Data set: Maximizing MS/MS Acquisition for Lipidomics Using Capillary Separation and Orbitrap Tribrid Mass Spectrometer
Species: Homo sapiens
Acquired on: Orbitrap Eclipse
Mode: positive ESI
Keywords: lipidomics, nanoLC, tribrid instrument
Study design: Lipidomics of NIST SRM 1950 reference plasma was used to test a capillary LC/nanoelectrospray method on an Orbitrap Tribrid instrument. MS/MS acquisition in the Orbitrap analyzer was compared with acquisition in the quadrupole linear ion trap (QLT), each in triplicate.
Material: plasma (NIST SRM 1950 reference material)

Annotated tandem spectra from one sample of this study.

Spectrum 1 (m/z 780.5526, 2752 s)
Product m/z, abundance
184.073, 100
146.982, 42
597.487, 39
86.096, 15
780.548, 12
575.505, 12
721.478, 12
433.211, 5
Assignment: Ion formula C42H80NNaO8P+; adduct and structure open. Confidence 0.99.
Peaks: m/z 86.096 C5H12N+; m/z 146.982 C2H5NaO4P+; m/z 575.505 C40H65NO+•; m/z 597.487 C39H65O4+; m/z 721.478 C39H71NaO8P+; m/z 780.548 precursor

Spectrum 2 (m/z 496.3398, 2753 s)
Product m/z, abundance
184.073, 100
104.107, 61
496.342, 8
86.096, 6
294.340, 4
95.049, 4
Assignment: lysophosphatidylcholine; LPC 16:0; C24H50NO7P; [M+H]+.
Peaks: m/z 86.096 C5H12N+; m/z 104.107 C5H14NO+; m/z 184.073 C5H15NO4P+; m/z 496.342 precursor

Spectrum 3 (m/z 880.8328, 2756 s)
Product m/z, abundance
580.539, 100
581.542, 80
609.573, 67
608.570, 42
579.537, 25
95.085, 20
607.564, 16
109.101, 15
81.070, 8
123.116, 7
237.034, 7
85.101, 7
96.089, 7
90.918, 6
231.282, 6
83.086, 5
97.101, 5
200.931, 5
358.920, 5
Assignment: [M+NH4]+ of TG 52:0, C55H106O6 (rule-based lipid annotation).
Peaks: m/z 81.070 C6H9+; m/z 85.101 C6H13+; m/z 95.085 C7H11+; m/z 97.101 C7H13+; m/z 109.101 C8H13+; m/z 123.116 C9H15+; m/z 607.564 C39H75O4+

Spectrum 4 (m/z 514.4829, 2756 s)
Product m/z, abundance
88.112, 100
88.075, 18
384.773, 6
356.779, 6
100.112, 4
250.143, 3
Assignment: Best ion formula, uncertain: C31H64NO4+. Confidence 0.64.

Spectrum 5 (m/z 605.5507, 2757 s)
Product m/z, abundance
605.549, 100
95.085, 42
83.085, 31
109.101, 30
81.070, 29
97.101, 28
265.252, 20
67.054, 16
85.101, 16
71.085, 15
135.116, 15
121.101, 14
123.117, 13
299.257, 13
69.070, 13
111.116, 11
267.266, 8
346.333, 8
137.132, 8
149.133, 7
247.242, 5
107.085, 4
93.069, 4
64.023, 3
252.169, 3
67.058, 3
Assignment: Ion formula C39H73O4+; adduct and structure open. Likely class: Glycerolipids. Confidence 1.00.
Peaks: m/z 67.054 C5H7+; m/z 69.070 C5H9+; m/z 71.085 C5H11+; m/z 81.070 C6H9+; m/z 83.085 C6H11+; m/z 85.101 C6H13+; m/z 93.069 C7H9+; m/z 95.085 C7H11+; m/z 97.101 C7H13+; m/z 107.085 C8H11+; m/z 109.101 C8H13+; m/z 111.116 C8H15+; m/z 121.101 C9H13+; m/z 123.117 C9H15+; m/z 135.116 C10H15+; m/z 137.132 C10H17+; m/z 149.133 C11H17+; m/z 247.242 C18H31+; m/z 265.252 C18H33O+; m/z 299.257 C18H35O3+; m/z 605.549 precursor

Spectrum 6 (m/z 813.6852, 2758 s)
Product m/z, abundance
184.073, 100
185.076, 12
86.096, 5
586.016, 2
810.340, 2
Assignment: sphingomyelin; SM 42:2;O2; C47H93N2O6P; [M+H]+.
Peaks: m/z 86.096 C5H12N+; m/z 184.073 C5H15NO4P+

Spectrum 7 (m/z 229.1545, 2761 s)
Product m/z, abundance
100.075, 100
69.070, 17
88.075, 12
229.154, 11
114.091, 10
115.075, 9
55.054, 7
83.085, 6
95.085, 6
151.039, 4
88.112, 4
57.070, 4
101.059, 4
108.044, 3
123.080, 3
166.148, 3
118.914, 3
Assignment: Best ion formula, uncertain: C11H21N2O3+. Confidence 0.81.
Peaks: m/z 55.054 C4H7+; m/z 69.070 C5H9+; m/z 83.085 C6H11+; m/z 88.075 C4H10NO+; m/z 95.085 C7H11+; m/z 100.075 C5H10NO+; m/z 114.091 C6H12NO+; m/z 115.075 C6H11O2+; m/z 229.154 precursor

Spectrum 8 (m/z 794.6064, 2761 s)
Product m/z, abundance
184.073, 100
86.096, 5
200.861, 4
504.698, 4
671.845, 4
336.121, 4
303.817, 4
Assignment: Lipid: PC O-38:5 (C46H84NO7P, [M+H]+). Sum composition; the individual chains are not resolved.
Peaks: m/z 86.096 C5H12N+; m/z 184.073 C5H15NO4P+

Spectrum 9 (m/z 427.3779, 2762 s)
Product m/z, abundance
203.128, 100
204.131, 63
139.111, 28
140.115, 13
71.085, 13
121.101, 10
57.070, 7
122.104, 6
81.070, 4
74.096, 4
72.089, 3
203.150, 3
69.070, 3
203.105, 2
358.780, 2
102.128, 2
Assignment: Likely formula C26H50O4 ([M+H]+, ion C26H51O4+). Likely class: Fatty Acyls. Confidence 0.99.
Candidates for C26H50O4 [M+H]+, with the chance of each: 0.30 bis (2ethylhexyl) sebacate, CCCCC(CC)COC(=O)CCCCCCCCC(=O)OCC(CC)CCCC; 0.18 Dioctyl sebacate, CCCCCCCCOC(=O)CCCCCCCCC(=O)OCCCCCCCC; 0.05 bis(6-methylheptyl) decanedioate, CC(C)CCCCCOC(=O)CCCCCCCCC(=O)OCCCCCC(C)C; 0.04 bis(2-ethylhexyl) 2-ethyloctanedioate, CCCCC(CC)COC(=O)CCCCCC(CC)C(=O)OCC(CC)CCCC; 0.43 something else
Peaks: m/z 57.070 C4H9+; m/z 71.085 C5H11+; m/z 121.101 C9H13+; m/z 139.111 C9H15O+; m/z 203.128 C10H19O4+

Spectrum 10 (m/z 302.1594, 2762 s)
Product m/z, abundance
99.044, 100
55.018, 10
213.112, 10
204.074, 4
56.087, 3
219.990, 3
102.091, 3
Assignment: Likely formula C14H20O6 ([M+NH4]+, ion C14H24NO6+). Confidence 0.96.
Peaks: m/z 55.018 C3H3O+; m/z 99.044 C5H7O2+; m/z 213.112 C11H17O4+

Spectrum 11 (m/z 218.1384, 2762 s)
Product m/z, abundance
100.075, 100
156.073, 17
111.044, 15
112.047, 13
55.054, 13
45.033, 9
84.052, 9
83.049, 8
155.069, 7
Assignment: Ion formula C10H20NO4+; adduct and structure open. Confidence 1.00.
Peaks: m/z 45.033 C2H5O+; m/z 55.054 C4H7+; m/z 83.049 C5H7O+; m/z 100.075 C5H10NO+; m/z 111.044 C6H7O2+; m/z 155.069 C8H11O3+

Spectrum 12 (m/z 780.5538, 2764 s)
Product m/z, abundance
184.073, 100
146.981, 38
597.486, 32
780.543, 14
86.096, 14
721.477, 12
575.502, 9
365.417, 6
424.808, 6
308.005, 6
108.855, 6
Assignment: Ion formula C42H80NNaO8P+; adduct and structure open. Likely class: Glycerophospholipids. Confidence 0.99.
Peaks: m/z 86.096 C5H12N+; m/z 146.981 C2H5NaO4P+; m/z 575.502 C37H67O4+; m/z 597.486 C39H65O4+; m/z 721.477 C39H71NaO8P+; m/z 780.543 precursor

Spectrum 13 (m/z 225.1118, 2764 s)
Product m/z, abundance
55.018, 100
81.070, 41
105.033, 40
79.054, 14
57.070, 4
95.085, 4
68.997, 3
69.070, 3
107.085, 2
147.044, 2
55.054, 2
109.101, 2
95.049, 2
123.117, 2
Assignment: Likely formula C12H16O4 ([M+H]+, ion C12H17O4+). Confidence 0.93.
Candidates for C12H16O4 [M+H]+, with the chance of each: 0.10 (2-prop-2-enoyloxycyclohexyl) prop-2-enoate, C=CC(=O)OC1CCCCC1OC(=O)C=C; 0.08 (4-prop-2-enoyloxycyclohexyl) prop-2-enoate, C=CC(=O)OC1CCC(OC(=O)C=C)CC1; 0.03 (3-prop-2-enoyloxycyclohexyl) prop-2-enoate, C=CC(=O)OC1CCCC(OC(=O)C=C)C1; 0.79 something else
Peaks: m/z 55.018 C3H3O+; m/z 79.054 C6H7+; m/z 81.070 C6H9+; m/z 105.033 C7H5O+

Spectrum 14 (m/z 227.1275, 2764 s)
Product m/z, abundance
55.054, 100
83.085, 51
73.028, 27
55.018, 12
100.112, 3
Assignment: Likely formula C12H18O4 ([M+H]+, ion C12H19O4+). Confidence 0.99.
Candidates for C12H18O4 [M+H]+, with the chance of each: 0.49 1,6-Bis(acryloyloxy)hexane, C=CC(=O)OCCCCCCOC(=O)C=C; 0.07 (3-methyl-5-prop-2-enoyloxypentyl) prop-2-enoate, C=CC(=O)OCCC(C)CCOC(=O)C=C; 0.04 2-prop-2-enoyloxyhexyl prop-2-enoate, C=CC(=O)OCC(CCCC)OC(=O)C=C; 0.04 5-prop-2-enoyloxyhexyl prop-2-enoate, C=CC(=O)OCCCCC(C)OC(=O)C=C; 0.36 something else
Peaks: m/z 55.018 C3H3O+; m/z 55.054 C4H7+; m/z 73.028 C3H5O2+; m/z 83.085 C6H11+

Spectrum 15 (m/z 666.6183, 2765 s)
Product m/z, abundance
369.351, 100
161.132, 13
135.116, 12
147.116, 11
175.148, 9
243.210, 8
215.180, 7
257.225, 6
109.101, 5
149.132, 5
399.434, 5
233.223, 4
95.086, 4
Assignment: cholesteryl ester; CE 18:2; C45H76O2; [M+NH4]+. Double-bond position and branching are not determined.
Peaks: m/z 109.101 C8H13+; m/z 135.116 C10H15+; m/z 147.116 C11H15+; m/z 149.132 C11H17+; m/z 161.132 C12H17+; m/z 175.148 C13H19+; m/z 243.210 C18H27+; m/z 257.225 C19H29+; m/z 369.351 C27H45+

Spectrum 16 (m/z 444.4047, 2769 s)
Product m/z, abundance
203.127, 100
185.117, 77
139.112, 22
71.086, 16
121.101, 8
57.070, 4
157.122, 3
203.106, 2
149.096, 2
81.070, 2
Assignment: Ion formula C26H54NO4+; adduct and structure open. Confidence 1.00.
Peaks: m/z 57.070 C4H9+; m/z 71.086 C5H11+; m/z 121.101 C9H13+; m/z 139.112 C9H15O+; m/z 185.117 C10H17O3+; m/z 203.127 C10H19O4+

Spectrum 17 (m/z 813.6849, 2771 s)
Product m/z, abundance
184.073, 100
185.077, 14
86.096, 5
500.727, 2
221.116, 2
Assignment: sphingomyelin; SM 42:2;O2; C47H93N2O6P; [M+H]+.
Peaks: m/z 86.096 C5H12N+; m/z 184.073 C5H15NO4P+

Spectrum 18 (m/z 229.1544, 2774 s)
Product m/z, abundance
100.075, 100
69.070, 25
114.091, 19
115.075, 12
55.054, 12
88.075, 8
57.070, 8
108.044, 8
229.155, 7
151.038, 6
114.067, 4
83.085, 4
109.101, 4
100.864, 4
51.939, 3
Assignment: Best ion formula, uncertain: C11H21N2O3+. Confidence 0.81.
Peaks: m/z 55.054 C4H7+; m/z 57.070 C4H9+; m/z 69.070 C5H9+; m/z 83.085 C6H11+; m/z 88.075 C4H10NO+; m/z 100.075 C5H10NO+; m/z 108.044 C6H6NO+; m/z 109.101 C8H13+; m/z 114.091 C6H12NO+; m/z 115.075 C6H11O2+; m/z 229.155 precursor

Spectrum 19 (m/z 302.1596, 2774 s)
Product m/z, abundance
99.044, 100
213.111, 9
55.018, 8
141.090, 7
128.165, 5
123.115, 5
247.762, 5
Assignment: Likely formula C14H20O6 ([M+NH4]+, ion C14H24NO6+). Confidence 0.96.
Peaks: m/z 55.018 C3H3O+; m/z 99.044 C5H7O2+; m/z 141.090 C8H13O2+; m/z 213.111 C11H17O4+

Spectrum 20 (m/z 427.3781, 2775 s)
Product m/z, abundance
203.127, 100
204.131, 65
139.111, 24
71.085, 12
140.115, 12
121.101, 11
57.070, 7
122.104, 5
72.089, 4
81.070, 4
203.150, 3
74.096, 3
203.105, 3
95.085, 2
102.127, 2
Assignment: Likely formula C26H50O4 ([M+H]+, ion C26H51O4+). Likely class: Fatty Acyls. Confidence 0.99.
Candidates for C26H50O4 [M+H]+, with the chance of each: 0.30 bis (2ethylhexyl) sebacate, CCCCC(CC)COC(=O)CCCCCCCCC(=O)OCC(CC)CCCC; 0.18 Dioctyl sebacate, CCCCCCCCOC(=O)CCCCCCCCC(=O)OCCCCCCCC; 0.05 bis(6-methylheptyl) decanedioate, CC(C)CCCCCOC(=O)CCCCCCCCC(=O)OCCCCCC(C)C; 0.04 bis(2-ethylhexyl) 2-ethyloctanedioate, CCCCC(CC)COC(=O)CCCCCC(CC)C(=O)OCC(CC)CCCC; 0.43 something else
Peaks: m/z 57.070 C4H9+; m/z 71.085 C5H11+; m/z 121.101 C9H13+; m/z 139.111 C9H15O+; m/z 203.127 C10H19O4+

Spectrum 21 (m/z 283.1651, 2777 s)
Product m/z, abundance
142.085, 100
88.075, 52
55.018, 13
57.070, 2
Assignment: Best ion formula, uncertain: C14H23N2O4+. Confidence 0.74.
Peaks: m/z 55.018 C3H3O+; m/z 88.075 C4H10NO+; m/z 142.085 C7H12NO2+

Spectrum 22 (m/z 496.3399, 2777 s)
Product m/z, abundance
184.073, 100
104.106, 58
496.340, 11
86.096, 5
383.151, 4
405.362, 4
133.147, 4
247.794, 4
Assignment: Lipid: LPC 16:0 (C24H50NO7P, [M+H]+).
Peaks: m/z 86.096 C5H12N+; m/z 104.106 C5H14NO+; m/z 184.073 C5H15NO4P+; m/z 496.340 precursor
